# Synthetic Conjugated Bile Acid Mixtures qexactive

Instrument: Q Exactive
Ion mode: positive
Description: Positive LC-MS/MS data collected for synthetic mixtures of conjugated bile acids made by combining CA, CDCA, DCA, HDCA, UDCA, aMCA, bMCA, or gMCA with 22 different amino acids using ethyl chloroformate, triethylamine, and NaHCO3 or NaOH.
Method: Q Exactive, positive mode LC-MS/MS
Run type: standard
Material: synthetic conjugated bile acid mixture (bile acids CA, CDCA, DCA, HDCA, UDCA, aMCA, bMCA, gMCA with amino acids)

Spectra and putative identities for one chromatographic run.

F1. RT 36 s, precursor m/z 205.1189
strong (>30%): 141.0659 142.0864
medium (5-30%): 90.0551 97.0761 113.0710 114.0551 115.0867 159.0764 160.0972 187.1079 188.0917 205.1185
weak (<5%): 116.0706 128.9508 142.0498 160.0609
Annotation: C8H17N2O4+; most likely C8H16N2O4 as [M+H]+. No structure assigned. Likely class: Carboxylic acids and derivatives. (p = 0.81)

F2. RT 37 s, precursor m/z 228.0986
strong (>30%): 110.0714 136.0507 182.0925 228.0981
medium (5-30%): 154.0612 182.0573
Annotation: Main product ions: 182.0925 C8H12N3O2+, 154.0612 C6H8N3O2+, 136.0507 C6H6N3O+, 110.0714 C5H8N3+. C9H14N3O4+; most likely C9H13N3O4 as [M+H]+. No structure assigned. Likely class: Carboxylic acids and derivatives. (p = 0.99).
Possible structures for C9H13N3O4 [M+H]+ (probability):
  3-hydroxypropionyl histidine, O=C(CCO)NC(Cc1cnc[nH]1)C(=O)O: 5%
  CC(O)C(=O)NC(Cc1cnc[nH]1)C(=O)O (in silico): 4%
  2-(ethoxycarbonylamino)-3-(1H-imidazol-5-yl)propanoic acid, CCOC(=O)NC(Cc1cnc[nH]1)C(=O)O: 4%
  other: 87%

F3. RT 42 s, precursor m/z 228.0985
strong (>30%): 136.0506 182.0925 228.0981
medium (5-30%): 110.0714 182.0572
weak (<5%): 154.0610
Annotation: Main product ions: 182.0925 C8H12N3O2+, 136.0506 C6H6N3O+, 110.0714 C5H8N3+. C9H14N3O4+; most likely C9H13N3O4 as [M+H]+. No structure assigned. Likely class: Carboxylic acids and derivatives. (p = 0.99).
Possible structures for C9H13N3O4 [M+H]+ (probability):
  3-hydroxypropionyl histidine, O=C(CCO)NC(Cc1cnc[nH]1)C(=O)O: 5%
  CC(O)C(=O)NC(Cc1cnc[nH]1)C(=O)O (in silico): 4%
  2-(ethoxycarbonylamino)-3-(1H-imidazol-5-yl)propanoic acid, CCOC(=O)NC(Cc1cnc[nH]1)C(=O)O: 4%
  other: 87%

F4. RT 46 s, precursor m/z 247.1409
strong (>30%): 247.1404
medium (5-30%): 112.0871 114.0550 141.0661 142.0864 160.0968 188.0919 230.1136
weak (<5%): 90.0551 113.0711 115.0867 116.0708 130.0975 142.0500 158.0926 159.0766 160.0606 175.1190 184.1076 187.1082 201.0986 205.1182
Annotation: Assigned ions: 188.0919 C8H14NO4+, 142.0864 C7H12NO2+, 114.0550 C5H8NO2+, 112.0871 C5H10N3+. C9H19N4O4+; most likely C9H18N4O4 as [M+H]+. No structure assigned. Likely class: Carboxylic acids and derivatives. (p = 0.91).
Possible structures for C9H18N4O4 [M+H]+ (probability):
  CCOC(=O)NC(CCCN=C(N)N)C(=O)O: 11%
  CC(O)C(=O)NC(CCCNC(=N)N)C(=O)O (in silico): 4%
  3-hydroxypropionyl arginine, N=C(NCCCC(N)C(=O)O)NC(=O)CCO: 4%
  other: 81%

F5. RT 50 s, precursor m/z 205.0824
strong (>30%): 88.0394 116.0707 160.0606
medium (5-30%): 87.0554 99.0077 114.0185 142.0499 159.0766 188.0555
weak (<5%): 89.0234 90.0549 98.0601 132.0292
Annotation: Assigned ions: 188.0555 C7H10NO5+, 160.0606 C6H10NO4+, 116.0707 C5H10NO2+, 88.0394 C3H6NO2+. C7H13N2O5+; most likely C7H12N2O5 as [M+H]+. No structure assigned. Likely class: Carboxylic acids and derivatives. (p = 0.95).
Possible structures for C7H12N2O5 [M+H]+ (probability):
  CC(O)C(=O)NC(CC(N)=O)C(=O)O (in silico): 15%
  EOC-Asn, CCOC(=O)NC(CC(N)=O)C(=O)O: 5%
  other: 80%

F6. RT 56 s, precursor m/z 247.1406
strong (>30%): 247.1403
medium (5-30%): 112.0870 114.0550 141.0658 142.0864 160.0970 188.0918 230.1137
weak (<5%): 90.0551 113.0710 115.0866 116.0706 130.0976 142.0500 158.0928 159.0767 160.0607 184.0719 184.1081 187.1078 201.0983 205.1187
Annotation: Assigned ions: 188.0918 C8H14NO4+, 142.0864 C7H12NO2+, 114.0550 C5H8NO2+, 112.0870 C5H10N3+. C9H19N4O4+; most likely C9H18N4O4 as [M+H]+. No structure assigned. Likely class: Carboxylic acids and derivatives. (p = 0.91).
Possible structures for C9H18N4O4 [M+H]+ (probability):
  CCOC(=O)NC(CCCN=C(N)N)C(=O)O: 11%
  CC(O)C(=O)NC(CCCNC(=N)N)C(=O)O (in silico): 4%
  3-hydroxypropionyl arginine, N=C(NCCCC(N)C(=O)O)NC(=O)CCO: 4%
  other: 81%

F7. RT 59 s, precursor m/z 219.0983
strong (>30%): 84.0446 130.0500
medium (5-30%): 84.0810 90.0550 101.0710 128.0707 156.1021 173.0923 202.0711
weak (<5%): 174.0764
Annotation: C8H15N2O5+; most likely C8H14N2O5 as [M+H]+. No structure assigned. Likely class: Carboxylic acids and derivatives. (p = 0.99).
Possible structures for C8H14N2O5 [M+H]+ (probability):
  N-lactoylglutamine, CC(O)C(=O)NC(CCC(N)=O)C(=O)O: 6%
  5-amino-2-[[(1R)-1-carboxyethyl]amino]-5-oxopentanoic acid, CC(NC(CCC(N)=O)C(=O)O)C(=O)O: 4%
  other: 90%

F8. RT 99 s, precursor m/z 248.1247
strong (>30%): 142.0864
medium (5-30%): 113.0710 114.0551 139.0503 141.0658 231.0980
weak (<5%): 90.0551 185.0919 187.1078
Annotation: C9H18N3O5+; most likely C9H17N3O5 as [M+H]+. No structure assigned. Likely class: Carboxylic acids and derivatives. (p = 0.98).
Possible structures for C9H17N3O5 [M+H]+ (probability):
  CC(NC(CCCNC(N)=O)C(=O)O)C(=O)O: 26%
  CCOC(=O)NC(CCCNC(N)=O)C(=O)O (in silico): 11%
  CC(O)C(=O)NC(CCCNC(N)=O)C(=O)O (in silico): 3%
  other: 60%

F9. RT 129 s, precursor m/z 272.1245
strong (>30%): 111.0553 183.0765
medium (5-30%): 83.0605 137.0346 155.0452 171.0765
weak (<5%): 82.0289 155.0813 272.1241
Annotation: C11H18N3O5+; most likely C11H17N3O5 as [M+H]+. No structure assigned. (p = 0.79)

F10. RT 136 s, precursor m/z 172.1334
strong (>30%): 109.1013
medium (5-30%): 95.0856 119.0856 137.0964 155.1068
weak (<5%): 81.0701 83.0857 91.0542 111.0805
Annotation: Fragment formulas: 155.1068 C9H15O2+, 109.1013 C8H13+. The ion is C9H18NO2+. (p = 1.00)

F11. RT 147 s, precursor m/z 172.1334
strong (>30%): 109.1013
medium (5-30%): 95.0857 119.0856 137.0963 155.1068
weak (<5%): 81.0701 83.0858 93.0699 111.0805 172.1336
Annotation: C9H18NO2+; most likely C9H14O2 as [M+NH4]+. No structure assigned. (p = 0.83)

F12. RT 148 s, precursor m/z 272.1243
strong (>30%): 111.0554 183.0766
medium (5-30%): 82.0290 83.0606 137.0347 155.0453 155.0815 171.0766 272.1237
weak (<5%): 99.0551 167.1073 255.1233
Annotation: C11H18N3O5+; most likely C11H17N3O5 as [M+H]+. No structure assigned. (p = 0.79)

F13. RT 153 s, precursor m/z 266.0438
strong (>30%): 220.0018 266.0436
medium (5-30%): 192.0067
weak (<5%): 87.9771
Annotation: Not annotated.

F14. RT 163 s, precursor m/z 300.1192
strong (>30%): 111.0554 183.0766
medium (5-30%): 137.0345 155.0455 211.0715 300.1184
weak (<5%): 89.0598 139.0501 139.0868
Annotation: Best ion formula, uncertain: C12H18N3O6+. (p = 0.89)

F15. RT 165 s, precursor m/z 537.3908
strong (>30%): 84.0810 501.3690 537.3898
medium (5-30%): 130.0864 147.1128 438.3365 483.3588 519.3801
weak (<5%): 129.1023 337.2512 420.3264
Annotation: Fragments: 519.3801 C30H51N2O5+, 501.3690 C30H49N2O4+, 130.0864 C6H12NO2+, 84.0810 C5H10N+. C30H53N2O6+; most likely C30H52N2O6 as [M+H]+. No structure assigned. Likely class: Steroids and steroid derivatives. (p = 0.96)

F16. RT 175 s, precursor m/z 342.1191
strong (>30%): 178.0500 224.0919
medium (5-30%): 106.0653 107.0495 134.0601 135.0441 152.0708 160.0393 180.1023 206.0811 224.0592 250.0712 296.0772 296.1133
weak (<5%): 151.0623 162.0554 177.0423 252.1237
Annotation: Fragments: 250.0712 C12H12NO5+, 224.0919 C11H14NO4+, 178.0500 C9H8NO3+, 135.0441 C8H7O2+. The ion is C15H20NO8+. (p = 0.99)

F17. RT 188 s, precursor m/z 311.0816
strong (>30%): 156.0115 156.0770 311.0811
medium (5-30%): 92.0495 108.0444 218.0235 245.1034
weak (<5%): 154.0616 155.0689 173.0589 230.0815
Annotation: Level 2: Sulfadimethoxine | C12H14N4O4S | [M+H]+ | COc1cc(NS(=O)(=O)c2ccc(N)cc2)nc(OC)n1 No standard was run, so an isomer is possible. Belongs to Benzenoids / Benzene and substituted derivatives.

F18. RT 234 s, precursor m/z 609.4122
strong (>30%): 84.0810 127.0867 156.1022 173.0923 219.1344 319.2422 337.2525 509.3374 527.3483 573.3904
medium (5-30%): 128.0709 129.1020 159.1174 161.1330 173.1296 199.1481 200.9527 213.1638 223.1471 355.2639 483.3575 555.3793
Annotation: C33H57N2O8+; most likely C33H56N2O8 as [M+H]+. No structure assigned. Likely class: Steroids and steroid derivatives. (p = 0.96)

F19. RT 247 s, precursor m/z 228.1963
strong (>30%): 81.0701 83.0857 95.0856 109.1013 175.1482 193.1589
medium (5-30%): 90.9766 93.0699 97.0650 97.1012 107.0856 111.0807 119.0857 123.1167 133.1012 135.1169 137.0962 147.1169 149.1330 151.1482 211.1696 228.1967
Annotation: Main product ions: 193.1589 C13H21O+, 175.1482 C13H19+, 109.1013 C8H13+, 95.0856 C7H11+, 83.0857 C6H11+, 81.0701 C6H9+. The ion is C13H26NO2+. Likely class: Fatty Acyls. (p = 1.00)

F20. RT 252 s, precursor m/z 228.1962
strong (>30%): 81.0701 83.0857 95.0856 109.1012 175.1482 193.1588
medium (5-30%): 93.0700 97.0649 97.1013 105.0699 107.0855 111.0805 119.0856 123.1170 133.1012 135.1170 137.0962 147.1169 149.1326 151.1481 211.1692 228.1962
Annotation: The ion is C13H26NO2+. Likely class: Fatty Acyls. (p = 1.00)

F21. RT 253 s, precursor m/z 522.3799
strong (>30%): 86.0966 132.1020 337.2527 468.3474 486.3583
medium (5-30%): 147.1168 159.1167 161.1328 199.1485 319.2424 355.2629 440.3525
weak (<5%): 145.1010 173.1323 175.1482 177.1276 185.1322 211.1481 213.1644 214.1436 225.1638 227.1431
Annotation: C30H52NO6+; most likely C30H51NO6 as [M+H]+. No structure assigned. Likely class: Steroids and steroid derivatives. (p = 0.92).
Possible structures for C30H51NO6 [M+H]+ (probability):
  CC(C)CC(NC(=O)CCC(C)C1CCC2C3C(O)C(O)C4CC(O)CCC4(C)C3CCC12C)C(=O)O (in silico): 20%
  Ile/Leu-gMCA, CCC(C)C(NC(=O)CCC(C)C1CCC2C3C(O)C(O)C4CC(O)CCC4(C)C3CCC12C)C(=O)O (in silico): 3%
  other: 77%

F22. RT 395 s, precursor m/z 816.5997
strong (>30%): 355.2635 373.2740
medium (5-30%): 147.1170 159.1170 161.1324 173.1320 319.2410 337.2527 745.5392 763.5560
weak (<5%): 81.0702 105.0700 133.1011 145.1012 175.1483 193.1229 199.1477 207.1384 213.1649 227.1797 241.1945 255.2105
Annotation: C48H82NO9+; most likely C48H78O9 as [M+NH4]+. No structure assigned. Likely class: Steroids and steroid derivatives. (p = 0.91).
Possible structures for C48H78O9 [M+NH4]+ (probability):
  CC(CCC(=O)OC1CCC2(C)C(C1)CC(O)C1C2CC(O)C2(C)C(C(C)CCC(=O)O)CCC12)C1CCC2C3C(O)CC4CC(O)CCC4(C)C3CC(O)C12C: 47%
  CC(CCC(=O)OC(=O)CCC(C)C1CCC2C3C(O)CC4CC(O)CCC4(C)C3CC(O)C12C)C1CCC2C3C(O)CC4CC(O)CCC4(C)C3CC(O)C12C: 9%
  CC(CCC(=O)O)C1CCC2C3C(O)CC4CCCC(C5CC(O)CC6CC(O)C7C8CCC(C(C)CCC(=O)O)C8(C)C(O)CC7C65C)C4(C)C3CC(O)C12C: 4%
  other: 40%

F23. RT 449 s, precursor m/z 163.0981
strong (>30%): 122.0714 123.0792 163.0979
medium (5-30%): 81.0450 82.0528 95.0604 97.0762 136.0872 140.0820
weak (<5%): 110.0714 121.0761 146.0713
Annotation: Peaks explained: 136.0872 C7H10N3+, 122.0714 C6H8N3+, 95.0604 C5H7N2+, 81.0450 C4H5N2+. The ion is C8H11N4+. (p = 1.00)

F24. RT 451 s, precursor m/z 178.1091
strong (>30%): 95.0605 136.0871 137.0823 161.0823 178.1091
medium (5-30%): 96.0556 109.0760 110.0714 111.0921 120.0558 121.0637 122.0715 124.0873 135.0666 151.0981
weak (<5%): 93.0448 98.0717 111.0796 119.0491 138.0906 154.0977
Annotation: The ion is C8H12N5+. (p = 1.00)

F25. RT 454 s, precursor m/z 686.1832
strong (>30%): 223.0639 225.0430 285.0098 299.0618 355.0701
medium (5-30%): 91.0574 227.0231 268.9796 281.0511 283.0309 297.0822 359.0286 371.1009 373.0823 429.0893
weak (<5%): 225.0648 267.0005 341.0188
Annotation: No confident match or formula.
